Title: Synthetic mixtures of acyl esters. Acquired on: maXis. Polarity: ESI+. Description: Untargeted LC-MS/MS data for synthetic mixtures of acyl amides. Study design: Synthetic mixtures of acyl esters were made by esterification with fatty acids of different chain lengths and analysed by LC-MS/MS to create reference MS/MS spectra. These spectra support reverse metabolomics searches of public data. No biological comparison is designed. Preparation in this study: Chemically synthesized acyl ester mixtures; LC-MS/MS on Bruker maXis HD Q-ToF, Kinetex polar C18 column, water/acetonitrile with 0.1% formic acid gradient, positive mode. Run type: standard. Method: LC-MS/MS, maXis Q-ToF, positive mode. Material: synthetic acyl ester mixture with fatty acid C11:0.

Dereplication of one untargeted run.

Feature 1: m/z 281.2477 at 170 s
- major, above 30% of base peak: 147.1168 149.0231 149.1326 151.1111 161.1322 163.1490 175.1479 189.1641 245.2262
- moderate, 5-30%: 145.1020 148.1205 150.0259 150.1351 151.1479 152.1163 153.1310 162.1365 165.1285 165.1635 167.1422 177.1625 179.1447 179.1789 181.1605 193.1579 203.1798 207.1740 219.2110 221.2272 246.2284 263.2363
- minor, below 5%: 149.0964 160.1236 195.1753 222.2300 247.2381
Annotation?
Likely formula C18H32O2 ([M+H]+, ion C18H33O2+).
Assigned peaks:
- 145.1020 C11H13+
- 147.1168 C11H15+
- 149.1326 C11H17+
- 151.1111 C10H15O+
- 151.1479 C11H19+
- 163.1490 C12H19+
- 165.1635 C12H21+
- 167.1422 C11H19O+
- 179.1789 C13H23+
- 193.1579 C13H21O+ (loss of C5H12O)
- 203.1798 C15H23+ (loss of C3H10O2)
- 207.1740 C14H23O+ (loss of C4H10O)
- 219.2110 C16H27+ (loss of C2H6O2)
- 221.2272 C16H29+ (loss of C2H4O2)
- 245.2262 C18H29+ (loss of 2 H2O)
- 263.2363 C18H31O+ (loss of H2O)

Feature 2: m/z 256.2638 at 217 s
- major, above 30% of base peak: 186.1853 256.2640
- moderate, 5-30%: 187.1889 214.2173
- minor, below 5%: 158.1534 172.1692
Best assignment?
Ion formula C16H34NO+; adduct and structure open.
Assigned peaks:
- 158.1534 C9H20NO+ (loss of C7H14)
- 186.1853 C11H24NO+ (loss of C5H10)
- 214.2173 C13H28NO+ (loss of C3H6)
- 256.2640 precursor

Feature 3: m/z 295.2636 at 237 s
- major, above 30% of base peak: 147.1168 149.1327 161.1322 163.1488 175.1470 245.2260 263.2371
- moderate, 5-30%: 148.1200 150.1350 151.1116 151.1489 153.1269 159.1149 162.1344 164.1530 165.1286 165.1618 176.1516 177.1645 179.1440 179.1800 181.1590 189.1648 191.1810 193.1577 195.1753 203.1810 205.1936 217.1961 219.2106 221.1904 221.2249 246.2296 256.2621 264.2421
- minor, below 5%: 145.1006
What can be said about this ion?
Likely formula C19H34O2 ([M+H]+, ion C19H35O2+).
Assigned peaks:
- 145.1006 C11H13+
- 147.1168 C11H15+
- 149.1327 C11H17+
- 151.1116 C10H15O+
- 151.1489 C11H19+
- 153.1269 C10H17O+
- 161.1322 C12H17+
- 163.1488 C12H19+
- 177.1645 C13H21+
- 179.1440 C12H19O+
- 179.1800 C13H23+
- 181.1590 C12H21O+
- 195.1753 C13H23O+
- 217.1961 C16H25+ (loss of C3H10O2)
- 219.2106 C16H27+ (loss of C3H8O2)
- 221.1904 C15H25O+ (loss of C4H10O)
- 245.2260 C18H29+ (loss of CH6O2)
- 263.2371 C18H31O+ (loss of CH4O)

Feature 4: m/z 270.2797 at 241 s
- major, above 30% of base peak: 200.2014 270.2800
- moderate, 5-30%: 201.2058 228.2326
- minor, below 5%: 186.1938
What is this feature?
Likely formula C17H35NO ([M+H]+, ion C17H36NO+).
Assigned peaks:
- 200.2014 C12H26NO+ (loss of C5H10)
- 228.2326 C14H30NO+ (loss of C3H6)
- 270.2800 precursor
Structure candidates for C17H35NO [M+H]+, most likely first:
- amylamine-C12:0, CCCCCCCCCCCC(=O)NCCCCC, p=23%
- N-(2-methylbutyl)dodecanamide, CCCCCCCCCCCC(=O)NCC(C)CC, p=5%
- something else, p=72%

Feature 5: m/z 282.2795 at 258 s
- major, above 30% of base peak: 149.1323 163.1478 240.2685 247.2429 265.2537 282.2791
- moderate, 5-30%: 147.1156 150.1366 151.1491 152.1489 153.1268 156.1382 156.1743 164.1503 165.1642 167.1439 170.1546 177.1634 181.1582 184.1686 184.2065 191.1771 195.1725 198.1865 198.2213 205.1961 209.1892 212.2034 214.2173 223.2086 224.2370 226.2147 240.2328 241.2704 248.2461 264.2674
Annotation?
Likely formula C18H35NO ([M+H]+, ion C18H36NO+).
Assigned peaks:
- 149.1323 C11H17+
- 151.1491 C11H19+
- 153.1268 C10H17O+
- 156.1382 C9H18NO+
- 156.1743 C10H22N+
- 165.1642 C12H21+
- 167.1439 C11H19O+
- 170.1546 C10H20NO+
- 181.1582 C12H21O+
- 184.2065 C12H26N+ (loss of C6H10O)
- 198.2213 C13H28N+ (loss of C5H8O)
- 205.1961 C15H25+ (loss of C3H11NO)
- 209.1892 C14H25O+ (loss of C4H11N)
- 214.2173 C13H28NO+ (loss of C5H8)
- 224.2370 C15H30N+ (loss of C3H6O)
- 240.2328 C15H30NO+ (loss of C3H6)
- 240.2685 C16H34N+ (loss of C2H2O)
- 247.2429 C18H31+ (loss of H2O + NH3)
- 265.2537 C18H33O+ (loss of NH3)
- 282.2791 precursor

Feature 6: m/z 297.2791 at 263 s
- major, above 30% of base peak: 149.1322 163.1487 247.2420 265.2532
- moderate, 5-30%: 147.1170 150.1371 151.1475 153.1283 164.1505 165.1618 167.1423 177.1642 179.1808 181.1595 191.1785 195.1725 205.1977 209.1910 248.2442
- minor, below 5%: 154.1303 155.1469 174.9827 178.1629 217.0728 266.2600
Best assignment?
Likely formula C19H36O2 ([M+H]+, ion C19H37O2+).
Assigned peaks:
- 147.1170 C11H15+
- 149.1322 C11H17+
- 151.1475 C11H19+
- 153.1283 C10H17O+
- 163.1487 C12H19+
- 167.1423 C11H19O+
- 181.1595 C12H21O+
- 209.1910 C14H25O+ (loss of C5H12O)
- 247.2420 C18H31+ (loss of CH6O2)
- 265.2532 C18H33O+ (loss of CH4O)

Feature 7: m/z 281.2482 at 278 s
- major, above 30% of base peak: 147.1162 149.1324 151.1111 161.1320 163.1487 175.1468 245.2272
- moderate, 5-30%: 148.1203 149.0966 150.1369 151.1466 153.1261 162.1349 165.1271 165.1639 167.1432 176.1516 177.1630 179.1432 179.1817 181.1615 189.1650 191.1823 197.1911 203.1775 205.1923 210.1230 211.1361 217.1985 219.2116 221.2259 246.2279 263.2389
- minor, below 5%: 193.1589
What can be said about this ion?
Likely formula C18H32O2 ([M+H]+, ion C18H33O2+).
Assigned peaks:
- 147.1162 C11H15+
- 149.0966 C10H13O+
- 149.1324 C11H17+
- 151.1111 C10H15O+
- 163.1487 C12H19+
- 165.1271 C11H17O+
- 165.1639 C12H21+
- 167.1432 C11H19O+
- 177.1630 C13H21+
- 179.1432 C12H19O+
- 193.1589 C13H21O+ (loss of C5H12O)
- 219.2116 C16H27+ (loss of C2H6O2)
- 221.2259 C16H29+ (loss of C2H4O2)
- 245.2272 C18H29+ (loss of 2 H2O)

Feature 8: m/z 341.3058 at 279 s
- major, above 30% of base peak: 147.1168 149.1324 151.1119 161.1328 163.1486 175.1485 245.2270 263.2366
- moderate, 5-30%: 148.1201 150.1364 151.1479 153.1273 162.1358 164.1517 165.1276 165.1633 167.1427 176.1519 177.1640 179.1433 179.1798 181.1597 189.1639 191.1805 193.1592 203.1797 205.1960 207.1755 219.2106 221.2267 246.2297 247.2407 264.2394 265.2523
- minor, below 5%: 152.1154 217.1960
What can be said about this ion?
Likely formula C21H40O3 ([M+H]+, ion C21H41O3+).
Assigned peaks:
- 147.1168 C11H15+
- 149.1324 C11H17+
- 151.1119 C10H15O+
- 151.1479 C11H19+
- 153.1273 C10H17O+
- 161.1328 C12H17+
- 163.1486 C12H19+
- 165.1276 C11H17O+
- 165.1633 C12H21+
- 167.1427 C11H19O+
- 175.1485 C13H19+
- 177.1640 C13H21+
- 179.1433 C12H19O+
- 179.1798 C13H23+
- 181.1597 C12H21O+
- 221.2267 C16H29+
- 245.2270 C18H29+ (loss of C3H12O3)
- 263.2366 C18H31O+ (loss of C3H10O2)
- 265.2523 C18H33O+ (loss of C3H8O2)
Structure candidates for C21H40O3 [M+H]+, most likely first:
- 12-propan-2-yloxyoctadec-9-enoic acid, CCCCCCC(CC=CCCCCCCCC(=O)O)OC(C)C, p=10%
- something else, p=90%
